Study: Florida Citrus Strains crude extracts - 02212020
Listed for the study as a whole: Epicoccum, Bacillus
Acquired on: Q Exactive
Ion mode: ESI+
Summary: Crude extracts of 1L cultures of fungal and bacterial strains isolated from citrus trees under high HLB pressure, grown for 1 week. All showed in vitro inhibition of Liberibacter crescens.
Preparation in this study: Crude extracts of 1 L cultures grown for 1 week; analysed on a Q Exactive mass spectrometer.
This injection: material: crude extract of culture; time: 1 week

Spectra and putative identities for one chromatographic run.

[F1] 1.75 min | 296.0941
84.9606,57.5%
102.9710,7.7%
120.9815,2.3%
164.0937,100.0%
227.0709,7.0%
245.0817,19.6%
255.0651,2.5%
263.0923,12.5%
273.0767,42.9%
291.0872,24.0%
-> Unassigned.

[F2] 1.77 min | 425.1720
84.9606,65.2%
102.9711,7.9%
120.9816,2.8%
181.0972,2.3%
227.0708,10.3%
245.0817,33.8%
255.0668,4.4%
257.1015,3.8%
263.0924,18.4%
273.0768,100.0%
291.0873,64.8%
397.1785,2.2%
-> Not annotated.

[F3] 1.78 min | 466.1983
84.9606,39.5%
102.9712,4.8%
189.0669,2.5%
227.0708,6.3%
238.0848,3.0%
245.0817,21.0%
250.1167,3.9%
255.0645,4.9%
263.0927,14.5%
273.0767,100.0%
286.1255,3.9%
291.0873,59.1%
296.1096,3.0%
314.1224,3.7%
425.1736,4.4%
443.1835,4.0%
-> No confident match or formula.

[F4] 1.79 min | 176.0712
118.0658,7.2% = C8H8N+ (loss of C2H2O2)
130.0658,80.5% = C9H8N+ (loss of CH2O2)
146.0607,11.5% = C9H8NO+ (loss of CH2O)
148.0763,8.3% = C9H10NO+ (loss of CO)
158.0607,55.3% = C10H8NO+ (loss of H2O)
176.0711,100.0% = C10H10NO2+ precursor
-> C10H10NO2+; most likely C10H9NO2 as [M+H]+. No structure assigned. (p = 0.95)

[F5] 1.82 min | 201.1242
84.0816,3.0%
86.0972,100.0% = C5H12N+
87.0561,16.9% = C3H7N2O+
110.0971,2.3%
114.0920,12.2% = C6H12NO+ (loss of C3H5NO2)
126.0919,10.2% = C7H12NO+ (loss of C2H5NO2)
127.1235,2.3%
128.1075,19.5% = C7H14NO+ (loss of C2H3NO2)
129.1027,6.5% = C6H13N2O+ (loss of C3H4O2)
138.0917,4.4% = C8H12NO+ (loss of CH5NO2)
141.1026,15.1% = C7H13N2O+ (loss of C2H4O2)
153.1027,3.4%
155.1183,13.2% = C8H15N2O+ (loss of CH2O2)
156.1024,13.3% = C8H14NO2+ (loss of CH3NO)
171.1133,3.1%
173.1290,74.0% = C8H17N2O2+ (loss of CO)
183.1133,17.2% = C9H15N2O2+ (loss of H2O)
201.1239,75.9% = C9H17N2O3+ precursor
-> Ion formula C9H17N2O3+; adduct and structure open. Class: Carboxylic acids and derivatives. (p = 1.00)

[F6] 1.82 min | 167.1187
83.0612,5.4% = C4H7N2+ (loss of C5H8O)
84.0452,3.2% = C4H6NO+ (loss of C5H9N)
84.9605,8.1%
102.9710,1.5%
121.0847,1.7%
124.1001,1.3%
125.0715,10.4% = C6H9N2O+ (loss of C3H6)
136.1001,1.2%
137.1078,37.8% = C8H13N2+ (loss of CH2O)
139.0870,4.1% = C7H11N2O+ (loss of C2H4)
149.1078,31.5% = C9H13N2+ (loss of H2O)
167.1184,100.0% = C9H15N2O+ precursor
-> Ion formula C9H15N2O+; adduct and structure open. Possibly formed in the source. (p = 0.99)

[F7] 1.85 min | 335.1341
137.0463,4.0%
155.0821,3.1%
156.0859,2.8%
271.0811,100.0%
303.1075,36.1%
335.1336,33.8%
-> No confident match or formula.

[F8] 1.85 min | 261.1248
91.0551,2.1%
98.0609,14.0% = C5H8NO+
107.0499,19.8% = C7H7O+
113.0717,3.2% = C5H9N2O+
119.0498,2.5% = C8H7O+
125.0715,5.2%
136.0762,75.6% = C8H10NO+
147.0445,4.5% = C9H7O2+
153.0661,1.8%
154.0742,6.1%
155.0820,12.6% = C7H11N2O2+
181.0977,3.1%
188.1077,2.4% = C12H14NO+ (loss of C2H3NO2)
229.0650,7.3%
233.1292,8.1% = C13H17N2O2+ (loss of CO)
261.1262,100.0% = C14H17N2O3+ precursor
-> [M+H]+ of C14H16N2O3. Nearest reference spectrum cyclo(tyrosyl-prolyl), O=C1C(Cc2ccc(O)cc2)N=C(O)C2CCCN12; the fit is partial, so an isomer is as likely. (Organic acids and derivatives / Carboxylic acids and derivatives)

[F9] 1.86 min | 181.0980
109.0767,6.4% = C6H9N2+ (loss of C3H4O2)
118.0657,2.3%
121.0767,53.5% = C7H9N2+ (loss of C2H4O2)
122.0845,10.0% = C7H10N2+•
125.0715,14.0% = C6H9N2O+ (loss of C3H4O)
133.0766,54.2% = C8H9N2+ (loss of CH4O2)
134.0845,4.4%
135.0922,100.0% = C8H11N2+ (loss of CH2O2)
145.0765,37.4% = C9H9N2+ (loss of 2 H2O)
149.1077,2.3%
150.0793,7.0%
151.0870,3.4%
153.1027,3.8%
163.0871,97.1% = C9H11N2O+ (loss of H2O)
163.1230,3.3%
181.0977,71.2% = C9H13N2O2+ precursor
-> Ion formula C9H13N2O2+; adduct and structure open. (p = 0.99)

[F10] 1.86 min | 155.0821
84.0452,6.7% = C4H6NO+ (loss of C3H5NO)
84.0817,1.1%
95.0864,0.8%
97.0657,0.8%
99.0561,22.2% = C4H7N2O+ (loss of C3H4O)
99.0925,0.7%
102.0557,1.0%
109.0766,1.3%
110.0608,3.3% = C6H8NO+ (loss of CH3NO)
114.0921,8.5%
127.0509,4.1% = C5H7N2O2+ (loss of C2H4)
127.0872,36.3% = C6H11N2O+ (loss of CO)
135.0921,0.9%
137.0993,1.3%
155.0820,100.0% = C7H11N2O2+ precursor
-> Ion formula C7H11N2O2+; adduct and structure open. (p = 0.99)

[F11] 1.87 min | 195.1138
98.0609,11.6% = C5H8NO+ (loss of C5H7NO)
125.0716,2.2% = C6H9N2O+ (loss of C4H6O)
154.0843,0.5%
165.0891,0.6%
167.1185,15.1% = C9H15N2O+ (loss of CO)
177.1034,0.6% = C10H13N2O+ (loss of H2O)
195.1136,100.0% = C10H15N2O2+ precursor
-> Ion formula C10H15N2O2+; adduct and structure open. (p = 1.00)

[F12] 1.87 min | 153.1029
107.0498,20.3% = C7H7O+ (loss of CH6N2)
107.0606,4.0% = C6H7N2+ (loss of C2H6O)
110.0844,2.3%
123.0922,57.4% = C7H11N2+ (loss of CH2O)
135.0446,12.1%
135.0920,97.4% = C8H11N2+ (loss of H2O)
153.1026,100.0% = C8H13N2O+ precursor
-> C8H13N2O+; most likely C8H12N2O as [M+H]+. No structure assigned. (p = 0.94).
Chance of each structure for C8H12N2O [M+H]+: 2-(3,6-dimethylpyrazin-2-yl)ethanol, Cc1cnc(C)c(CCO)n1, p=0.30; 2-(5,6-dimethylpyrazin-2-yl)ethanol, Cc1ncc(CCO)nc1C, p=0.07; Cc1cnc(CCO)c(C)n1 (in silico), p=0.06; not listed, p=0.57

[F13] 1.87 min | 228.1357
85.0405,10.6% = C3H5N2O+
86.0974,3.0%
96.0817,3.0%
113.0353,8.8% = C4H5N2O2+
113.1081,8.9% = C6H13N2+
114.0921,29.0% = C6H12NO+
115.0878,3.5%
115.0954,23.3%
141.1028,59.9% = C7H13N2O+ (loss of C3H5NO2)
155.0821,2.1%
160.0813,4.1%
169.0979,31.4% = C8H13N2O2+ (loss of C2H5NO)
172.0813,2.2%
206.0703,2.3%
210.1321,2.8%
211.1085,100.0% = C10H15N2O3+ (loss of NH3)
228.1356,3.0% = C10H18N3O3+ precursor
-> C10H18N3O3+; most likely C10H17N3O3 as [M+H]+. No structure assigned. Class: Carboxylic acids and derivatives. (p = 0.87).
Chance of each structure for C10H17N3O3 [M+H]+: Cordycedipeptide A, CCC(C)C1NC(=O)C(CC(N)=O)NC1=O, p=0.30; CC(C)CC1NC(=O)C(CC(N)=O)NC1=O, p=0.20; not listed, p=0.50

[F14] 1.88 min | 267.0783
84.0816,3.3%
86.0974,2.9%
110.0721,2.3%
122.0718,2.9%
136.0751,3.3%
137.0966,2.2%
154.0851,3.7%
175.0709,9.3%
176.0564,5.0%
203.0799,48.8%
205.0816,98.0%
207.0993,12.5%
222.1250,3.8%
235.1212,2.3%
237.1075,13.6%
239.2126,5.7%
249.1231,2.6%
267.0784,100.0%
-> Unassigned.

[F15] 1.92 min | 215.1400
85.0405,20.5% = C3H5N2O+
85.0769,5.9% = C4H9N2+
86.0973,47.5% = C5H12N+
101.0717,20.5% = C4H9N2O+
112.0764,4.7% = C6H10NO+
113.0717,20.9% = C5H9N2O+
126.1283,11.7% = C8H16N+ (loss of C2H3NO3)
127.0873,6.3% = C6H11N2O+ (loss of C4H8O2)
141.0664,57.0% = C6H9N2O2+ (loss of C4H10O)
141.1027,60.4% = C7H13N2O+ (loss of C3H6O2)
141.1391,13.8% = C8H17N2+ (loss of C2H2O3)
151.0871,13.1% = C8H11N2O+ (loss of C2H8O2)
152.1076,5.2% = C9H14NO+ (loss of CH5NO2)
169.1342,100.0% = C9H17N2O+ (loss of CH2O2)
171.1134,9.7% = C8H15N2O2+ (loss of C2H4O)
187.1448,18.2% = C9H19N2O2+ (loss of CO)
197.1292,78.0% = C10H17N2O2+ (loss of H2O)
215.1402,58.3% = C10H19N2O3+ precursor
-> C10H19N2O3+; most likely C10H18N2O3 as [M+H]+. No structure assigned. (p = 0.95).
Chance of each structure for C10H18N2O3 [M+H]+: CC(C)CC1NC(=O)C(C(C)O)NC1=O, p=0.10; 3-butan-2-yl-6-(1-hydroxyethyl)piperazine-2,5-dione, CCC(C)C1NC(=O)C(C(C)O)NC1=O (in silico), p=0.05; not listed, p=0.85

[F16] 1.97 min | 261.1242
85.0769,12.0%
91.0551,3.1%
98.0609,16.0% = C5H8NO+
107.0499,24.1% = C7H7O+
113.0716,4.0% = C5H9N2O+
119.0499,3.3% = C8H7O+
129.0552,4.0%
136.0763,92.2% = C8H10NO+
147.0447,5.7% = C9H7O2+
153.1028,3.7%
154.0743,5.8%
155.0821,15.8% = C7H11N2O2+
181.0978,21.2%
188.1073,2.6% = C12H14NO+ (loss of C2H3NO2)
197.1293,11.8%
229.1013,17.7%
233.1291,9.3% = C13H17N2O2+ (loss of CO)
261.1245,100.0% = C14H17N2O3+ precursor
-> Tentative: cyclo(tyrosyl-prolyl) (C14H16N2O3, [M+H]+), O=C1C(Cc2ccc(O)cc2)N=C(O)C2CCCN12, or a close isomer.

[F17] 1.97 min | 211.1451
85.0405,2.6% = C3H5N2O+
86.0973,39.1% = C5H12N+
98.0609,11.0% = C5H8NO+
113.0718,2.8% = C5H9N2O+ (loss of C6H10O)
113.1080,3.1% = C6H13N2+ (loss of C5H6O2)
114.0921,3.4% = C6H12NO+ (loss of C5H7NO)
138.1283,5.9% = C9H16N+ (loss of C2H3NO2)
141.1028,9.3% = C7H13N2O+ (loss of C4H6O)
142.1066,2.2%
151.1236,2.6% = C9H15N2+ (loss of C2H4O2)
155.1548,3.8% = C9H19N2+ (loss of C2O2)
164.1076,3.7% = C10H14NO+ (loss of CH5NO)
169.0977,3.5% = C8H13N2O2+ (loss of C3H6)
179.0821,3.0%
183.1499,14.3% = C10H19N2O+ (loss of CO)
193.1344,11.6% = C11H17N2O+ (loss of H2O)
194.0645,3.9%
211.1448,100.0% = C11H19N2O2+ precursor
-> Ion formula C11H19N2O2+; adduct and structure open. (p = 1.00)

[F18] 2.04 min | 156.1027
82.0660,1.9%
86.0973,17.2% = C5H12N+ (loss of C3H2O2)
95.0863,2.9% = C7H11+ (loss of CH3NO2)
100.0400,1.8%
110.0607,3.3% = C6H8NO+ (loss of C2H6O)
110.0971,3.3% = C7H12N+ (loss of CH2O2)
128.1075,4.2% = C7H14NO+ (loss of CO)
138.0918,51.9% = C8H12NO+ (loss of H2O)
156.1024,100.0% = C8H14NO2+ precursor
-> C8H14NO2+; most likely C8H13NO2 as [M+H]+. No structure assigned. (p = 0.79)

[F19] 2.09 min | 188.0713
86.0609,17.3%
98.0975,3.2%
108.0896,3.3%
118.0658,10.7% = C8H8N+ (loss of C3H2O2)
119.0498,4.2% = C8H7O+ (loss of C3H3NO)
125.0971,2.6%
126.1000,3.8%
136.0843,3.7%
144.0229,11.0%
144.0813,8.0% = C10H10N+ (loss of CO2)
146.0606,43.6% = C9H8NO+ (loss of C2H2O)
153.0282,6.9%
154.0948,3.3%
160.0763,30.9% = C10H10NO+ (loss of CO)
170.0627,8.9%
170.1182,8.7%
171.1217,21.1%
188.0710,100.0% = C11H10NO2+ precursor
-> Ion formula C11H10NO2+; adduct and structure open. Possibly formed in the source. (p = 1.00)

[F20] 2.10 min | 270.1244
120.0451,2.6%
123.0924,10.7% = C7H11N2+
148.0399,2.5%
154.0618,8.1% = C6H8N3O2+
167.0822,100.0% = C8H11N2O2+
210.1105,2.7%
225.1240,2.1%
242.1297,30.5% = C14H16N3O+ (loss of CO)
252.1137,2.9%
270.1241,43.4% = C15H16N3O2+ precursor
-> C15H16N3O2+; most likely C15H15N3O2 as [M+H]+. No structure assigned. (p = 0.92)

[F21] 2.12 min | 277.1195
105.0707,7.3% = C8H9+
107.0499,35.4% = C7H7O+
114.0557,7.9% = C5H8NO2+
119.0499,5.9% = C8H7O+
125.0716,69.7% = C6H9N2O+
128.0713,6.5% = C6H10NO2+
136.0763,100.0% = C8H10NO+
147.0446,12.8% = C9H7O2+
153.0665,23.0% = C7H9N2O2+
160.1127,14.2% = C11H14N+
186.0921,9.5% = C12H12NO+ (loss of C2H5NO3)
203.1187,19.2% = C12H15N2O+ (loss of C2H2O3)
213.1395,12.8%
231.1137,51.8% = C13H15N2O2+ (loss of CH2O2)
232.0974,13.1% = C13H14NO3+ (loss of CH3NO)
259.1087,48.2% = C14H15N2O3+ (loss of H2O)
259.1450,5.8%
277.1193,62.8% = C14H17N2O4+ precursor
-> C14H17N2O4+; most likely C14H16N2O4 as [M+H]+. No structure assigned. Class: Carboxylic acids and derivatives. (p = 0.97)

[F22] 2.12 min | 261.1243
91.0550,1.9%
98.0608,6.9% = C5H8NO+
107.0499,36.0% = C7H7O+
113.0716,4.7% = C5H9N2O+
119.0498,2.7% = C8H7O+
136.0762,78.1% = C8H10NO+
147.0445,7.3% = C9H7O2+
154.0742,7.4%
155.0820,20.5% = C7H11N2O2+
164.0710,1.6%
188.1076,5.9% = C12H14NO+ (loss of C2H3NO2)
197.1293,1.6%
233.1292,14.8% = C13H17N2O2+ (loss of CO)
261.1241,100.0% = C14H17N2O3+ precursor
-> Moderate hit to cyclo(tyrosyl-prolyl), O=C1C(Cc2ccc(O)cc2)N=C(O)C2CCCN12; C14H16N2O3 as [M+H]+. The formula is firmer than the structure.

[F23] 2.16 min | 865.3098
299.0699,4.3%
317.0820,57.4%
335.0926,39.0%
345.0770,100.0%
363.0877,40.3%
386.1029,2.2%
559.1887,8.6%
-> Not annotated.

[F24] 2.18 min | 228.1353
85.0405,9.3% = C3H5N2O+
86.0974,10.2% = C5H12N+
113.0353,6.7% = C4H5N2O2+
113.1081,9.1% = C6H13N2+
132.0661,8.0% = C5H10NO3+ (loss of C5H8N2)
139.1236,5.9% = C8H15N2+ (loss of C2H3NO3)
141.1028,66.9% = C7H13N2O+ (loss of C3H5NO2)
164.1054,14.2%
169.0978,29.0% = C8H13N2O2+ (loss of C2H5NO)
182.1294,24.0% = C9H16N3O+ (loss of CH2O2)
183.0923,6.5%
185.0718,6.4%
192.1222,10.1%
210.1043,9.1%
210.1324,11.5%
211.0882,11.2%
211.1086,100.0% = C10H15N2O3+ (loss of NH3)
228.1390,24.8%
-> C10H18N3O3+; most likely C10H17N3O3 as [M+H]+. No structure assigned. Class: Carboxylic acids and derivatives. (p = 0.84)

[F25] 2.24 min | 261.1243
91.0551,2.6%
98.0609,16.1% = C5H8NO+
107.0499,27.1% = C7H7O+ hydroxybenzyl
113.0717,3.9% = C5H9N2O+
119.0499,3.6% = C8H7O+
136.0763,96.5% = C8H10NO+ tyrosine immonium
147.0446,5.6% = C9H7O2+
154.0742,7.4%
155.0821,16.8% = C7H11N2O2+ (piece *C1N=C(O)C2CCCN2C1=O)
188.1077,3.3% = C12H14NO+ (loss of C2H3NO2)
233.1293,9.6% = C13H17N2O2+ (loss of CO)
261.1243,100.0% = C14H17N2O3+ precursor
-> [M+H]+ of cyclo(tyrosyl-prolyl) (C14H16N2O3); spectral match. O=C1C(Cc2ccc(O)cc2)N=C(O)C2CCCN12

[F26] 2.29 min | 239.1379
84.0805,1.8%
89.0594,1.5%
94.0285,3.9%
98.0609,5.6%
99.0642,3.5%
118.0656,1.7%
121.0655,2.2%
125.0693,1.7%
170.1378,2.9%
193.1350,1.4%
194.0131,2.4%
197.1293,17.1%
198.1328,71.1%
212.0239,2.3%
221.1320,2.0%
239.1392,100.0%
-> Not annotated.

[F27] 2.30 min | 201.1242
86.0973,100.0% = C5H12N+
87.0562,12.6% = C3H7N2O+
87.0925,23.7% = C4H11N2+
100.0765,14.5% = C5H10NO+
101.0605,16.8% = C5H9O2+
114.0920,9.2% = C6H12NO+ (loss of C3H5NO2)
115.0761,22.3% = C6H11O2+ (loss of C3H6N2O)
123.0560,9.4% = C6H7N2O+ (loss of C3H10O2)
128.1076,16.0% = C7H14NO+ (loss of C2H3NO2)
153.0664,9.5% = C7H9N2O2+ (loss of C2H8O)
153.1027,12.9% = C8H13N2O+ (loss of CH4O2)
156.1026,25.7% = C8H14NO2+ (loss of CH3NO)
159.0923,9.0%
173.0718,20.5%
173.1293,50.6% = C8H17N2O2+ (loss of CO)
183.0920,20.0%
183.1134,11.8% = C9H15N2O2+ (loss of H2O)
201.1230,43.5% = C9H17N2O3+ precursor
-> C9H17N2O3+; most likely C9H16N2O3 as [M+H]+. No structure assigned. (p = 0.84).
Chance of each structure for C9H16N2O3 [M+H]+: CC(C)CC1N=C(O)C(CO)N=C1O, p=0.18; Cyclo-(Ile-Ser), CCC(C)C1NC(=O)C(CO)NC1=O, p=0.04; not listed, p=0.78

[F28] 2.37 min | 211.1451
82.0660,4.2% = C5H8N+
85.0405,6.9% = C3H5N2O+
86.0973,24.4% = C5H12N+
98.0608,10.2% = C5H8NO+
99.0925,14.7% = C5H11N2+
113.0352,4.6% = C4H5N2O2+ (loss of C7H14)
114.0920,2.2%
127.0872,61.6% = C6H11N2O+ (loss of C5H8O)
138.1283,4.1% = C9H16N+ (loss of C2H3NO2)
140.1076,1.7%
141.1028,3.3% = C7H13N2O+ (loss of C4H6O)
155.0820,11.4% = C7H11N2O2+ (loss of C4H8)
155.1548,2.3%
163.0871,1.6%
183.1141,2.0%
183.1499,11.2% = C10H19N2O+ (loss of CO)
193.1352,2.0%
211.1448,100.0% = C11H19N2O2+ precursor
-> Ion formula C11H19N2O2+; adduct and structure open. (p = 1.00)

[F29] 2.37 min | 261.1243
91.0551,2.6%
98.0608,19.2% = C5H8NO+
107.0499,25.5% = C7H7O+ hydroxybenzyl
113.0716,3.8% = C5H9N2O+
119.0499,3.5% = C8H7O+
136.0762,100.0% = C8H10NO+ tyrosine immonium
147.0446,5.6% = C9H7O2+
154.0742,6.0%
155.0820,16.0% = C7H11N2O2+ (piece *C1N=C(O)C2CCCN2C1=O)
188.1079,3.5% = C12H14NO+ (loss of C2H3NO2)
233.1292,9.7% = C13H17N2O2+ (loss of CO)
261.1242,95.7% = C14H17N2O3+ precursor
-> cyclo(tyrosyl-prolyl), C14H16N2O3, [M+H]+, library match (level 2). SMILES O=C1C(Cc2ccc(O)cc2)N=C(O)C2CCCN12 No standard was run, so an isomer is possible.
